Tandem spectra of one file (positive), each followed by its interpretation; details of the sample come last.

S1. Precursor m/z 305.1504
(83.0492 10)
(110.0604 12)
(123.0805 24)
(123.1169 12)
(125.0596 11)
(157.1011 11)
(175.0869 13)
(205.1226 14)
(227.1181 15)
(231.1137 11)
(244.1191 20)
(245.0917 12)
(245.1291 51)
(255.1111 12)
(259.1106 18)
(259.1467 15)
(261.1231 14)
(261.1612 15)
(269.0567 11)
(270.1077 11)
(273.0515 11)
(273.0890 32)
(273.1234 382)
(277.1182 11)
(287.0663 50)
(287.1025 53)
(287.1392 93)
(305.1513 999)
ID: Ion formula C16H21N2O4+; adduct and structure open. RT = 178 s

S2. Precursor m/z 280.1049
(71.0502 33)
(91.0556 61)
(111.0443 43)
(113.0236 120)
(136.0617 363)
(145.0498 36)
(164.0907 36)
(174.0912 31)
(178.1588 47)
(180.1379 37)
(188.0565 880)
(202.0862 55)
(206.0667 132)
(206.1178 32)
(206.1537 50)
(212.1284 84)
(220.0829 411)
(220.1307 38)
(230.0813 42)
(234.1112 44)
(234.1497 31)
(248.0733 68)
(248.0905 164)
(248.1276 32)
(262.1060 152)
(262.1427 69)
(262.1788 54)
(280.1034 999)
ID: Assigned ions: 220.0829 C9H10N5O2+, 206.0667 C8H8N5O2+, 188.0565 C8H6N5O+, 136.0617 C5H6N5+, 113.0236 C5H5O3+, 111.0443 C6H7O2+. C11H14N5O4+; most likely C11H13N5O4 as [M+H]+. No structure assigned. Likely class: Carboxylic acids and derivatives. RT = 179 s.
Structure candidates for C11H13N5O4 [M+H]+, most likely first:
COC(=O)CC(Nc1ncnc2nc[nH]c12)C(=O)OC (in silico), p=0.17
not listed, p=0.83

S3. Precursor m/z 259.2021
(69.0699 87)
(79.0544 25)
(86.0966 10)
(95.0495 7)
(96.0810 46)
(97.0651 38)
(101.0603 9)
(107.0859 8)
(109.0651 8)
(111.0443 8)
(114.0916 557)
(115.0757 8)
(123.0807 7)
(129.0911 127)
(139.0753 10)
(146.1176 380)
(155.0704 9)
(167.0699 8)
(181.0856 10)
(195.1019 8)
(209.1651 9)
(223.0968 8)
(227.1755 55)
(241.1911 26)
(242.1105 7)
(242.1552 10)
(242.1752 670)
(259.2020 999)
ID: Fragment formulas: 242.1752 C13H24NO3+, 146.1176 C7H16NO2+, 114.0916 C6H12NO+. C13H27N2O3+; most likely C13H26N2O3 as [M+H]+. No structure assigned. Likely class: Fatty Acyls. RT = 180 s.
Structure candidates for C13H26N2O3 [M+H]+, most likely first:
methyl 6-(6-aminohexanoylamino)hexanoate, COC(=O)CCCCCNC(=O)CCCCCN (in silico), p=0.21
not listed, p=0.79

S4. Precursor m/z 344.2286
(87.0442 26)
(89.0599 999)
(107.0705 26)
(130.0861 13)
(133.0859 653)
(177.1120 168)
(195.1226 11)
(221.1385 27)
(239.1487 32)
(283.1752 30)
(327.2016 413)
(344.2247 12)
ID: Best structure, with high confidence: heptaethylene glycol, OCCOCCOCCOCCOCCOCCOCCO (C14H30O8, [M+NH4]+). Likely class: Organooxygen compounds. RT = 181 s.
Structure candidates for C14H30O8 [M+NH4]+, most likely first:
heptaethylene glycol, OCCOCCOCCOCCOCCOCCOCCO, p=0.96
not listed, p=0.04

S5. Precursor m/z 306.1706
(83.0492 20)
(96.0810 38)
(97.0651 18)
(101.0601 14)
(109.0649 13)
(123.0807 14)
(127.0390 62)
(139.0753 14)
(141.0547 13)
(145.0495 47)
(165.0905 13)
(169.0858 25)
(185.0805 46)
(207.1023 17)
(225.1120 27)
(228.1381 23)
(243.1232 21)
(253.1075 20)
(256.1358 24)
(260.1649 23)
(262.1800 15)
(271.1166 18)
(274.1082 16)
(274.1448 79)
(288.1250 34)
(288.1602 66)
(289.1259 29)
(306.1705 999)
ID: Peaks explained: 288.1602 C17H22NO3+, 274.1448 C16H20NO3+, 127.0390 C6H7O3+. C17H24NO4+; most likely C17H23NO4 as [M+H]+. No structure assigned. RT = 181 s

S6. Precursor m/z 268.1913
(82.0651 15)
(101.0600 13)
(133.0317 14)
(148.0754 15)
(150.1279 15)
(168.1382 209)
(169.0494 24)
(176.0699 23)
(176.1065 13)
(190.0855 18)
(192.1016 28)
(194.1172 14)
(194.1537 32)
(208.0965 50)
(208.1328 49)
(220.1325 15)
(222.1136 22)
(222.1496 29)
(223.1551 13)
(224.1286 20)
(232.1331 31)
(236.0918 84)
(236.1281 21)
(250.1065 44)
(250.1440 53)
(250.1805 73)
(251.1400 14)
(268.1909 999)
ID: Ion formula C15H26NO3+; adduct and structure open. RT = 182 s

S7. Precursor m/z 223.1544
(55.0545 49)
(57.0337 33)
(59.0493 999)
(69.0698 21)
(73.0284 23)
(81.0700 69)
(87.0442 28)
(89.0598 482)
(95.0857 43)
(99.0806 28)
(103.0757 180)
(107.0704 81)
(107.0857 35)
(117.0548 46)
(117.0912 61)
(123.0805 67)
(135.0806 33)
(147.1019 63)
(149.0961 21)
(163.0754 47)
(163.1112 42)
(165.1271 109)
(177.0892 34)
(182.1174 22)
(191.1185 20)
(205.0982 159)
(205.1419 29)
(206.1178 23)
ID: Peaks explained: 147.1019 C7H15O3+, 107.0704 C4H11O3+, 103.0757 C5H11O2+, 89.0598 C4H9O2+, 81.0700 C6H9+, 59.0493 C3H7O+. C10H23O5+; most likely C10H22O5 as [M+H]+. No structure assigned. RT = 183 s

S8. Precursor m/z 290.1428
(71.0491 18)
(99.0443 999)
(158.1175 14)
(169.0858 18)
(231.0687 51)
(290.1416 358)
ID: Assigned ions: 231.0687 C10H15O4S+, 99.0443 C5H7O2+. Ion formula C13H24NO4S+; adduct and structure open. RT = 183 s

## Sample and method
Listed for the study as a whole: environmental samples, Synechococcus
Mass spectrometer: Q Exactive
Material: marine DOM extract only
Method: positive mode, Q Exactive, MS2 DDA
Dataset: DOM LCMS Interlab Ring Trial - Lab 2
Tags: Interlab DOM LCMS ring trial
